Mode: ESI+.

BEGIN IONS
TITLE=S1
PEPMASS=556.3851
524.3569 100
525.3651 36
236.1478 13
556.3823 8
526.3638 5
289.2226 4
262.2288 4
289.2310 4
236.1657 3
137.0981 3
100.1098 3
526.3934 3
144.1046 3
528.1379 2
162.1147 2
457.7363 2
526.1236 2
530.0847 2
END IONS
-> Unassigned. tR 8.7 min.

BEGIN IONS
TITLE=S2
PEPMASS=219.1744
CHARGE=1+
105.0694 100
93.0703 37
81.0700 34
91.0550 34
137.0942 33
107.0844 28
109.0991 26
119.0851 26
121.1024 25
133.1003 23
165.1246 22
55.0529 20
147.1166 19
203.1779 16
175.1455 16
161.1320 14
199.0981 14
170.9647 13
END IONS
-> The ion is C15H23O+. Confidence 1.00. tR 8.8 min.

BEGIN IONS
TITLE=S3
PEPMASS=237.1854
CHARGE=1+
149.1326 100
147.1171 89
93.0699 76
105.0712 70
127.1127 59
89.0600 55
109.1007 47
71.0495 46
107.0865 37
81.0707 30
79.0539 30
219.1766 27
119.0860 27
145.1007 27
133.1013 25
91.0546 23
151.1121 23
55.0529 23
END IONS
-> The ion is C15H25O2+. Confidence 1.00. tR 8.8 min.

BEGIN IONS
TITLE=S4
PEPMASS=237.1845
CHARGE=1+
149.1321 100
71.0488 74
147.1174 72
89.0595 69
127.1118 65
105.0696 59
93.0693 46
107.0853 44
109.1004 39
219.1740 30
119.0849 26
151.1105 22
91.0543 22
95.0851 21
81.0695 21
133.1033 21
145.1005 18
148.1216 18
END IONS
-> The ion is C15H25O2+. Confidence 1.00. tR 8.8 min.

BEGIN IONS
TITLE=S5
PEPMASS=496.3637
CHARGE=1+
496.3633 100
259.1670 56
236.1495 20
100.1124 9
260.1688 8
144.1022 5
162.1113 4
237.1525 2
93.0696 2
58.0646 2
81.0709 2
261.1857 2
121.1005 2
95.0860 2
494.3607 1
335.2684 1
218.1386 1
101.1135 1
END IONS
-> [M+H]+ of LDGTS 18:3, C28H49NO6 (rule-based lipid annotation). Double-bond position and branching are not determined. tR 8.8 min.

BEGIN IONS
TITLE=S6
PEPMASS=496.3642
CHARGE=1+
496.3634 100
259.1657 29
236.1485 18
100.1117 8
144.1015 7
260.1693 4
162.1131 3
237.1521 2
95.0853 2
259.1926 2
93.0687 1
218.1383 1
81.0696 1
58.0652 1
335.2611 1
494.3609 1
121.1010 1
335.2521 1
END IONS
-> LDGTS 18:3, C28H49NO6, [M+H]+; lyso-DGTS or lyso-DGTA betaine lipid by its class-specific fragments. tR 8.8 min.

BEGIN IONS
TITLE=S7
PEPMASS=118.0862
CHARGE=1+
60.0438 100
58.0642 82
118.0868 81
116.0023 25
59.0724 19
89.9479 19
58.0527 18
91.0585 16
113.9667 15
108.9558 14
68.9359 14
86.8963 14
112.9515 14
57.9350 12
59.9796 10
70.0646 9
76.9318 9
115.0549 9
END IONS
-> The ion is C5H12NO2+. Confidence 0.97. tR 9.0 min.

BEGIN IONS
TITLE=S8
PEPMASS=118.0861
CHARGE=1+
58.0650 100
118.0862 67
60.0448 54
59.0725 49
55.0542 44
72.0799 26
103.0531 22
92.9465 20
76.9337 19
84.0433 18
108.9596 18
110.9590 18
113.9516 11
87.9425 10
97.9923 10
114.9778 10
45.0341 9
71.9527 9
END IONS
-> The ion is C5H12NO2+. Class: Carboxylic acids and derivatives. Confidence 1.00. tR 9.0 min.

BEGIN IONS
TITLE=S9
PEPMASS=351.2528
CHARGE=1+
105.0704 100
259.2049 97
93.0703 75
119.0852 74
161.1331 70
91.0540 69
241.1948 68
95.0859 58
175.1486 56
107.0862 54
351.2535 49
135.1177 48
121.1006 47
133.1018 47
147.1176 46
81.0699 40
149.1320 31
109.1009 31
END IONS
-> The ion is C21H35O4+. Confidence 1.00. tR 9.1 min.

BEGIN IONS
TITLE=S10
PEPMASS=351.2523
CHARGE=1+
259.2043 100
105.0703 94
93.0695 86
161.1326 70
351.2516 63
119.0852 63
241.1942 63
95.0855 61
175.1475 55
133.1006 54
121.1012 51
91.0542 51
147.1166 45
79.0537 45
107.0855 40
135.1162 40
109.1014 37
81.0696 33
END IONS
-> The ion is C21H35O4+. Confidence 1.00. tR 9.1 min.

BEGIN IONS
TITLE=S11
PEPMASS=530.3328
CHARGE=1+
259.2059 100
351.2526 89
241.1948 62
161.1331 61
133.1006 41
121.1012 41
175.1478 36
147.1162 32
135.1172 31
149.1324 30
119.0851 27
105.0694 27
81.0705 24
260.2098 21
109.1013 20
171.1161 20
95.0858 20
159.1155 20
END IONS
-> Likely formula C27H44O9 ([M+NH4]+, ion C27H48NO9+). Confidence 0.95. tR 9.1 min.

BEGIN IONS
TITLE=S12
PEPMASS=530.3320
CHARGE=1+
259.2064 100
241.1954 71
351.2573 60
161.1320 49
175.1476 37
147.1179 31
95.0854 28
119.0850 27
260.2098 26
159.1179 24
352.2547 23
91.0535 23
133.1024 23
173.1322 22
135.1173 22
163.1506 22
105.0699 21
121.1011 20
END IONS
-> Likely formula C27H44O9 ([M+NH4]+, ion C27H48NO9+). Confidence 0.94. tR 9.1 min.

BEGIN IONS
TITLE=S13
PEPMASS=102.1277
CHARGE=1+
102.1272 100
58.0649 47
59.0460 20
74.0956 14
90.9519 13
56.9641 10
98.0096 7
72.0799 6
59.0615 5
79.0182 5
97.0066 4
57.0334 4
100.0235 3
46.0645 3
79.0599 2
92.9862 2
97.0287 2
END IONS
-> Likely formula C6H15N ([M+H]+, ion C6H16N+). Class: Organonitrogen compounds. Confidence 0.96. tR 9.2 min.
Ranked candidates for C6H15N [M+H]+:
Triethylamine, CCN(CC)CC (0.36)
hexylamine, CCCCCCN (0.28)
N,N-dimethylbutylamine, CCCCN(C)C (0.03)
none of these (0.33)

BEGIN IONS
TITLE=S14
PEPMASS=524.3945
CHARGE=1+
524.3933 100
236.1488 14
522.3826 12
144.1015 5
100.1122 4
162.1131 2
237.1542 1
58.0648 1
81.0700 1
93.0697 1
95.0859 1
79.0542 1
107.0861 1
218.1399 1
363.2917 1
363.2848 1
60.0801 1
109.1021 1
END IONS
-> LDGTS 20:3, C30H53NO6, [M+H]+; lyso-DGTS or lyso-DGTA betaine lipid by its class-specific fragments. tR 9.2 min.

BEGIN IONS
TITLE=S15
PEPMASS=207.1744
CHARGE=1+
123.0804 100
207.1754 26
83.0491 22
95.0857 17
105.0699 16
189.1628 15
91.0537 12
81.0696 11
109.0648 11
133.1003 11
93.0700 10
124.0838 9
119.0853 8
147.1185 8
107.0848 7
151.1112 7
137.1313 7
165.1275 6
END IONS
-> The ion is C14H23O+. Confidence 1.00. tR 9.4 min.

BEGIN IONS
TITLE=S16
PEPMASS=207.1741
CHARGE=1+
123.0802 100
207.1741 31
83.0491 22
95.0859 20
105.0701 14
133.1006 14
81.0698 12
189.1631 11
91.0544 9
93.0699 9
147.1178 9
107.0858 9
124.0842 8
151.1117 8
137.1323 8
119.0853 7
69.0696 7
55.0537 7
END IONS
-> The ion is C14H23O+. Confidence 1.00. tR 9.4 min.

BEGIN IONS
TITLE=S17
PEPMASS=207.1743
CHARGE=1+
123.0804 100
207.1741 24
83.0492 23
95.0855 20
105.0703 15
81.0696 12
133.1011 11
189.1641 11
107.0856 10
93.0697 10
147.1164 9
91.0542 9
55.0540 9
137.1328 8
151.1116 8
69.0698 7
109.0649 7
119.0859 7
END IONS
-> The ion is C14H23O+. Confidence 1.00. tR 9.4 min.

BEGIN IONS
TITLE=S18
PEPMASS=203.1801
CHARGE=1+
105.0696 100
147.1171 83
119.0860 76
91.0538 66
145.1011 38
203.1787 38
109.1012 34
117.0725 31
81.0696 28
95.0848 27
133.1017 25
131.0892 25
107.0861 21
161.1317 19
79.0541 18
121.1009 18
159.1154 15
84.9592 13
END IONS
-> The ion is C15H23+. Confidence 1.00. tR 9.4 min.

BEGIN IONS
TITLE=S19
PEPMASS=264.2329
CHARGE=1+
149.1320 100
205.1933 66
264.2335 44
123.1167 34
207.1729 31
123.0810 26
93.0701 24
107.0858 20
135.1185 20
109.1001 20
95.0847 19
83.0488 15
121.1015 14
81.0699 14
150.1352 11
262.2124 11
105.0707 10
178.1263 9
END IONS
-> The ion is C17H30NO+. Class: Prenol lipids. Confidence 1.00. tR 9.4 min.

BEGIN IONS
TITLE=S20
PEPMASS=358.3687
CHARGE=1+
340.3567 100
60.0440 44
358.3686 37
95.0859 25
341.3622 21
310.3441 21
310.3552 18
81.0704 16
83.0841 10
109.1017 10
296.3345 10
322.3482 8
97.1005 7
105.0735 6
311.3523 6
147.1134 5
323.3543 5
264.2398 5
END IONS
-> Likely formula C22H47NO2 ([M+H]+, ion C22H48NO2+). Confidence 0.95. tR 9.5 min.

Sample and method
Organism: Dictyotales
MS platform: UHPLC-ESI-MS qTof
Preparation in this study: Algal samples extracted, analysed by UHPLC-ESI-qTOF MS/MS.
Data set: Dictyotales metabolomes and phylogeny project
